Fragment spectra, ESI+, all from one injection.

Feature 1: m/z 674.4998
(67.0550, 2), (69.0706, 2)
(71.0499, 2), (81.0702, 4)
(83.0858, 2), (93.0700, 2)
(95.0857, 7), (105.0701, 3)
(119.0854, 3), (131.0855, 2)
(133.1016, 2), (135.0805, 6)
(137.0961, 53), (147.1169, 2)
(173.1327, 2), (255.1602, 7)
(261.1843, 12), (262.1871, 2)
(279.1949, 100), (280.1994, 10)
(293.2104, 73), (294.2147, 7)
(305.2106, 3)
Not annotated. It comes off at 355 s.

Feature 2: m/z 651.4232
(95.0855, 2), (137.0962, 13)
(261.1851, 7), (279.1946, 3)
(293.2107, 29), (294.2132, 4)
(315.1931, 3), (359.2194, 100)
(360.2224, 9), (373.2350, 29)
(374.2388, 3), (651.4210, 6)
No confident match or formula. It comes off at 357 s.

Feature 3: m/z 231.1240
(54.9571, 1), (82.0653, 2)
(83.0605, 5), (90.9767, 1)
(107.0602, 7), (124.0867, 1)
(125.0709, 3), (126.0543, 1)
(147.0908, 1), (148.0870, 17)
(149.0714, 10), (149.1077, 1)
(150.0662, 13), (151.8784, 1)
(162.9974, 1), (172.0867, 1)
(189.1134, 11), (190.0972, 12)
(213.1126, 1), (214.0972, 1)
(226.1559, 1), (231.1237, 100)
The ion is C12H15N4O+. It comes off at 357 s.
Peaks: m/z 82.0653 C5H8N+ (C7H7N3O lost); m/z 83.0605 C4H7N2+ (C8H8N2O lost); m/z 107.0602 C6H7N2+ (C6H8N2O lost); m/z 124.0867 C6H10N3+ (C6H5NO lost); m/z 125.0709 C6H9N2O+ (C6H6N2 lost); m/z 147.0908 C9H11N2+ (C3H4N2O lost); m/z 148.0870 C8H10N3+ (C4H5NO lost); m/z 149.0714 C8H9N2O+ (C4H6N2 lost); m/z 149.1077 C9H13N2+ (C3H2N2O lost); m/z 150.0662 C7H8N3O+ (C5H7N lost); m/z 172.0867 C10H10N3+ (C2H5NO lost); m/z 189.1134 C10H13N4+ (C2H2O lost); m/z 190.0972 C10H12N3O+ (C2H3N lost); m/z 213.1126 C12H13N4+ (H2O lost); m/z 214.0972 C12H12N3O+ (NH3 lost); m/z 231.1237 precursor

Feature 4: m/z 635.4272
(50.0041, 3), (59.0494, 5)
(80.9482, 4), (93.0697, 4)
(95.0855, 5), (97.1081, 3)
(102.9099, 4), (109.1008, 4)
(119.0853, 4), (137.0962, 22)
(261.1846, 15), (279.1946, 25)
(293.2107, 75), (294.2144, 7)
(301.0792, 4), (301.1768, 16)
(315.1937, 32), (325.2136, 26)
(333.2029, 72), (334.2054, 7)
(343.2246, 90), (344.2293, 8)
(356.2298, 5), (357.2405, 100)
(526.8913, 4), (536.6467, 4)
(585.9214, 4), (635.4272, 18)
Not annotated. It comes off at 363 s.

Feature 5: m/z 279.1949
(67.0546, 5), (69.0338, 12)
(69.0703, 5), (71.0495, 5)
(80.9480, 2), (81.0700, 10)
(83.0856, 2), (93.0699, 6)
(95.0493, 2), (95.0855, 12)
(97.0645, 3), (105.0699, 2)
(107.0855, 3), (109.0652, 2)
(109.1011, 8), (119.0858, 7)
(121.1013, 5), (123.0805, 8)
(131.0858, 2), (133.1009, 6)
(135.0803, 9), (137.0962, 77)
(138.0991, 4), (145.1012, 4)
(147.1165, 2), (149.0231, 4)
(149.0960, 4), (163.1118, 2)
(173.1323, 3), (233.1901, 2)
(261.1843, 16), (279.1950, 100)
The ion is C17H27O3+. It comes off at 364 s.
Peaks: m/z 67.0546 C5H7+; m/z 69.0338 C4H5O+; m/z 69.0703 C5H9+; m/z 71.0495 C4H7O+; m/z 81.0700 C6H9+ (C11H18O3 lost); m/z 93.0699 C7H9+ (C10H18O3 lost); m/z 95.0855 C7H11+ (C10H16O3 lost); m/z 97.0645 C6H9O+ (C11H18O2 lost); m/z 107.0855 C8H11+ (C9H16O3 lost); m/z 109.1011 C8H13+ (C9H14O3 lost); m/z 119.0858 C9H11+ (C8H16O3 lost); m/z 121.1013 C9H13+ (C8H14O3 lost); m/z 123.0805 C8H11O+ (C9H16O2 lost); m/z 133.1009 C10H13+ (C7H14O3 lost); m/z 135.0803 C9H11O+ (C8H16O2 lost); m/z 137.0962 C9H13O+ (C8H14O2 lost); m/z 145.1012 C11H13+ (C6H14O3 lost); m/z 149.0960 C10H13O+ (C7H14O2 lost); m/z 173.1323 C13H17+ (C4H10O3 lost); m/z 261.1843 C17H25O2+ (H2O lost); m/z 279.1950 precursor

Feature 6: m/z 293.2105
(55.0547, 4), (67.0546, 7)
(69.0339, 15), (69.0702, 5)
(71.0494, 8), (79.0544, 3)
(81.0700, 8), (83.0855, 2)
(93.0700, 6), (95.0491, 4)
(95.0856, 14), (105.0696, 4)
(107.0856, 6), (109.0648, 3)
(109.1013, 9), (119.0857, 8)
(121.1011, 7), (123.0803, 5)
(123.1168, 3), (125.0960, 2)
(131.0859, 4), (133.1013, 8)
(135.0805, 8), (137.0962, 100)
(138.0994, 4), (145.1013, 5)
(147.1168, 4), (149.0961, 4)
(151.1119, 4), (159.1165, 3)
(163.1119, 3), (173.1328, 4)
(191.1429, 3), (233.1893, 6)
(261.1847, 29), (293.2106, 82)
The ion is C18H29O3+. It comes off at 365 s.
Peaks: m/z 67.0546 C5H7+; m/z 69.0339 C4H5O+; m/z 69.0702 C5H9+; m/z 71.0494 C4H7O+; m/z 81.0700 C6H9+; m/z 93.0700 C7H9+; m/z 95.0491 C6H7O+ (C12H22O2 lost); m/z 95.0856 C7H11+ (C11H18O3 lost); m/z 105.0696 C8H9+ (C10H20O3 lost); m/z 107.0856 C8H11+ (C10H18O3 lost); m/z 109.1013 C8H13+ (C10H16O3 lost); m/z 119.0857 C9H11+ (C9H18O3 lost); m/z 121.1011 C9H13+ (C9H16O3 lost); m/z 123.0803 C8H11O+ (C10H18O2 lost); m/z 133.1013 C10H13+ (C8H16O3 lost); m/z 135.0805 C9H11O+ (C9H18O2 lost); m/z 137.0962 C9H13O+ (C9H16O2 lost); m/z 145.1013 C11H13+ (C7H16O3 lost); m/z 233.1893 C16H25O+ (C2H4O2 lost); m/z 261.1847 C17H25O2+ (CH4O lost); m/z 293.2106 precursor

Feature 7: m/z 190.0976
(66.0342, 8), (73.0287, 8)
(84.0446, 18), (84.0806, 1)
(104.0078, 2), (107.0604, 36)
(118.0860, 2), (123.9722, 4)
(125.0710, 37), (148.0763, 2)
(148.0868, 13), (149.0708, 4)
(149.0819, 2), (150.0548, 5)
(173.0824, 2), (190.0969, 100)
The ion is C10H12N3O+. It comes off at 367 s.
Peaks: m/z 66.0342 C4H4N+ (C6H8N2O lost); m/z 84.0446 C4H6NO+ (C6H6N2 lost); m/z 107.0604 C6H7N2+ (C4H5NO lost); m/z 125.0710 C6H9N2O+ (C4H3N lost); m/z 148.0763 C9H10NO+ (CH2N2 lost); m/z 148.0868 C8H10N3+ (C2H2O lost); m/z 149.0708 C8H9N2O+ (C2H3N lost); m/z 190.0969 precursor

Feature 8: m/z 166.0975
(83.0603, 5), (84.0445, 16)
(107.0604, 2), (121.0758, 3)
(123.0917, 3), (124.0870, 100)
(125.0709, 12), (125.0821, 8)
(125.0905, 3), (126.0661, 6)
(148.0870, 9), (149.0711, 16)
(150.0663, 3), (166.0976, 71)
The ion is C8H12N3O+. It comes off at 368 s.
Peaks: m/z 83.0603 C4H7N2+ (C4H5NO lost); m/z 84.0445 C4H6NO+ (C4H6N2 lost); m/z 124.0870 C6H10N3+ (C2H2O lost); m/z 125.0709 C6H9N2O+ (C2H3N lost); m/z 126.0661 C5H8N3O+ (C3H4 lost); m/z 148.0870 C8H10N3+ (H2O lost); m/z 149.0711 C8H9N2O+ (NH3 lost); m/z 166.0976 precursor

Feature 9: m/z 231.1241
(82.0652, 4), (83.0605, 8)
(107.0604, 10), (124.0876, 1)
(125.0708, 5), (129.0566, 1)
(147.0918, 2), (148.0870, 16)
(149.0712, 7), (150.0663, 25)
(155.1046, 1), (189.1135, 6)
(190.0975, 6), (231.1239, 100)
Likely formula C12H14N4O ([M+H]+, ion C12H15N4O+). It comes off at 368 s.
Peaks: m/z 82.0652 C5H8N+ (C7H7N3O lost); m/z 83.0605 C4H7N2+ (C8H8N2O lost); m/z 107.0604 C6H7N2+ (C6H8N2O lost); m/z 124.0876 C6H10N3+ (C6H5NO lost); m/z 125.0708 C6H9N2O+ (C6H6N2 lost); m/z 147.0918 C9H11N2+ (C3H4N2O lost); m/z 148.0870 C8H10N3+ (C4H5NO lost); m/z 149.0712 C8H9N2O+ (C4H6N2 lost); m/z 150.0663 C7H8N3O+ (C5H7N lost); m/z 189.1135 C10H13N4+ (C2H2O lost); m/z 190.0975 C10H12N3O+ (C2H3N lost); m/z 231.1239 precursor

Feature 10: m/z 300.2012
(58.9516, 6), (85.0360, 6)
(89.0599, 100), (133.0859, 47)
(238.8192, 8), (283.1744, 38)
C12H26O7, seen as [M+NH4]+; assigned to Hexaethylene glycol, OCCOCCOCCOCCOCCOCCO. Class: Organooxygen compounds. It comes off at 370 s.
Structure candidates for C12H26O7 [M+NH4]+, most likely first: Hexaethylene glycol, OCCOCCOCCOCCOCCOCCO: 92%; other: 8%
Peaks: m/z 89.0599 C4H9O2+ from *CCOCCO; m/z 133.0859 C6H13O3+ from *CCOCCOCCO; m/z 283.1744 C12H27O7+ (NH3 lost)

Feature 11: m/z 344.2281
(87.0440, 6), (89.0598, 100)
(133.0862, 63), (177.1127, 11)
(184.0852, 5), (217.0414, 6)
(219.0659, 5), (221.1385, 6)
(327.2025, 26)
C14H30O8, seen as [M+NH4]+; assigned to heptaethylene glycol, OCCOCCOCCOCCOCCOCCOCCO. Class: Organooxygen compounds. It comes off at 370 s.
Structure candidates for C14H30O8 [M+NH4]+, most likely first: heptaethylene glycol, OCCOCCOCCOCCOCCOCCOCCO: 95%; other: 5%
Peaks: m/z 87.0440 C4H7O2+; m/z 89.0598 C4H9O2+ from *CCOCCO; m/z 133.0862 C6H13O3+ from *CCOCCOCCO; m/z 177.1127 C8H17O4+ from *CCOCCOCCOCCO; m/z 327.2025 C14H31O8+ (NH3 lost)

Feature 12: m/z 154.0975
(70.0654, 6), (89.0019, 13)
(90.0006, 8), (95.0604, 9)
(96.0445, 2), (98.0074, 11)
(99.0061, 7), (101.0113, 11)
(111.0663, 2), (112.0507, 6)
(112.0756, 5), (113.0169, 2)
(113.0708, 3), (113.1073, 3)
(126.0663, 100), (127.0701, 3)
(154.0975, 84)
The ion is C7H12N3O+. It comes off at 372 s.
Peaks: m/z 70.0654 C4H8N+ (C3H4N2O lost); m/z 95.0604 C5H7N2+ (C2H5NO lost); m/z 112.0507 C4H6N3O+ (C3H6 lost); m/z 112.0756 C6H10NO+ (CH2N2 lost); m/z 126.0663 C5H8N3O+ (C2H4 lost); m/z 154.0975 precursor

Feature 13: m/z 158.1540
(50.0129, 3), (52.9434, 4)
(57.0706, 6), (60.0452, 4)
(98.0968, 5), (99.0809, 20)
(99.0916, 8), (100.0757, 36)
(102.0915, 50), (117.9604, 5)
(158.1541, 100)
Likely formula C9H19NO ([M+H]+, ion C9H20NO+). It comes off at 374 s.
Structure candidates for C9H19NO [M+H]+, most likely first: N,N-dibutylformamide, CCCCN(C=O)CCCC: 8%; N-heptylacetamide, CCCCCCCNC(C)=O: 5%; 3-methyl-N-propylpentanamide, CCCNC(=O)CC(C)CC: 5%; other: 82%
Peaks: m/z 57.0706 C4H9+ (C5H11NO lost); m/z 60.0452 C2H6NO+ (C7H14 lost); m/z 98.0968 C6H12N+ (C3H8O lost); m/z 99.0809 C6H11O+ (C3H9N lost); m/z 100.0757 C5H10NO+ (C4H10 lost); m/z 102.0915 C5H12NO+ (C4H8 lost); m/z 158.1541 precursor

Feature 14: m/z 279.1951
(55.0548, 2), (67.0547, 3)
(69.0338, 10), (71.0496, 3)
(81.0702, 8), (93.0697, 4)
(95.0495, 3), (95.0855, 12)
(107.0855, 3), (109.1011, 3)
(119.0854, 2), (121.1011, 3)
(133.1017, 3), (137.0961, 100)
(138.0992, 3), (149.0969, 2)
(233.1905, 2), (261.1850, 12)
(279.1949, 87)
The ion is C17H27O3+. It comes off at 375 s.
Peaks: m/z 69.0338 C4H5O+; m/z 81.0702 C6H9+ (C11H18O3 lost); m/z 95.0855 C7H11+ (C10H16O3 lost); m/z 137.0961 C9H13O+ (C8H14O2 lost); m/z 261.1850 C17H25O2+ (H2O lost); m/z 279.1949 precursor

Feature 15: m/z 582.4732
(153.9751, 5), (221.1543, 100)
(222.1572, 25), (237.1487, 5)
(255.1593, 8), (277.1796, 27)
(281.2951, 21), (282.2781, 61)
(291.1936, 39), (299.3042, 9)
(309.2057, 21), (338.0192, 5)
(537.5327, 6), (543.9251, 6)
The ion is C34H64NO6+. It comes off at 375 s.
Peaks: m/z 221.1543 C14H21O2+; m/z 237.1487 C14H21O3+; m/z 255.1593 C14H23O4+; m/z 277.1796 C17H25O3+; m/z 282.2781 C18H36NO+; m/z 291.1936 C18H27O3+; m/z 309.2057 C18H29O4+

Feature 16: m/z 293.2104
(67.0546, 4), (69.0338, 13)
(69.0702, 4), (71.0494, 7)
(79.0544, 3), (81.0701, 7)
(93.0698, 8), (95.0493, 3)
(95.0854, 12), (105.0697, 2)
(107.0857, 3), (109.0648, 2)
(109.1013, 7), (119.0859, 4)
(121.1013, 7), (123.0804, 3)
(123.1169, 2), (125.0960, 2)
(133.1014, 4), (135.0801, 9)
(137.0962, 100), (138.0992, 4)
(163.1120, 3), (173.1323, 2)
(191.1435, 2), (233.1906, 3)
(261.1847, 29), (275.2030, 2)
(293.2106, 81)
The ion is C18H29O3+. It comes off at 376 s.
Peaks: m/z 69.0338 C4H5O+; m/z 69.0702 C5H9+; m/z 71.0494 C4H7O+; m/z 81.0701 C6H9+; m/z 93.0698 C7H9+; m/z 95.0854 C7H11+ (C11H18O3 lost); m/z 109.1013 C8H13+ (C10H16O3 lost); m/z 119.0859 C9H11+ (C9H18O3 lost); m/z 121.1013 C9H13+ (C9H16O3 lost); m/z 133.1014 C10H13+ (C8H16O3 lost); m/z 135.0801 C9H11O+ (C9H18O2 lost); m/z 137.0962 C9H13O+ (C9H16O2 lost); m/z 261.1847 C17H25O2+ (CH4O lost); m/z 293.2106 precursor

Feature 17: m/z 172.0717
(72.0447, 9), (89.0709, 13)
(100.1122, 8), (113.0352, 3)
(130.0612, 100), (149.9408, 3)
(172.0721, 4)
Likely formula C6H9N3O3 ([M+H]+, ion C6H10N3O3+). It comes off at 378 s.
Structure candidates for C6H9N3O3 [M+H]+, most likely first: 1-[2-(nitromethylidene)imidazolidin-1-yl]ethanone, CC(=O)N1CCNC1=C[N+](=O)[O-]: 11%; other: 89%
Peaks: m/z 72.0447 C3H6NO+ (C3H4N2O2 lost); m/z 89.0709 C3H9N2O+ (C3HNO2 lost); m/z 130.0612 C4H8N3O2+ (C2H2O lost); m/z 172.0721 precursor

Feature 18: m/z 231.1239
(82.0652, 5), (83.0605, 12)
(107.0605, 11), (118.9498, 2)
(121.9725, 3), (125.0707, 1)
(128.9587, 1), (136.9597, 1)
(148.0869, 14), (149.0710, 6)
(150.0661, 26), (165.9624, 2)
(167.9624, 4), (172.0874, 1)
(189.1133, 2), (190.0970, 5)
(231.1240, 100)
Likely formula C12H14N4O ([M+H]+, ion C12H15N4O+). It comes off at 378 s.
Structure candidates for C12H14N4O [M+H]+, most likely first: Cc1cc(-n2c(C)nc(C)cc2=O)nc(C)n1 (in silico): 6%; Cc1cc(N2N=C(C3CC3)CC2=O)nc(C)n1: 4%; other: 90%
Peaks: m/z 82.0652 C5H8N+ (C7H7N3O lost); m/z 83.0605 C4H7N2+ (C8H8N2O lost); m/z 107.0605 C6H7N2+ (C6H8N2O lost); m/z 125.0707 C6H9N2O+ (C6H6N2 lost); m/z 148.0869 C8H10N3+ (C4H5NO lost); m/z 149.0710 C8H9N2O+ (C4H6N2 lost); m/z 150.0661 C7H8N3O+ (C5H7N lost); m/z 172.0874 C10H10N3+ (C2H5NO lost); m/z 189.1133 C10H13N4+ (C2H2O lost); m/z 190.0970 C10H12N3O+ (C2H3N lost); m/z 231.1240 precursor

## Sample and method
Source given for the study: environmental samples
Mass spectrometer: Q Exactive
Preparation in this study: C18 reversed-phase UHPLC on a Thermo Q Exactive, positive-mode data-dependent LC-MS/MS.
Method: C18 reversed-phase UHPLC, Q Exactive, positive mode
Dataset: EMP 500 Metabolomics
Accession: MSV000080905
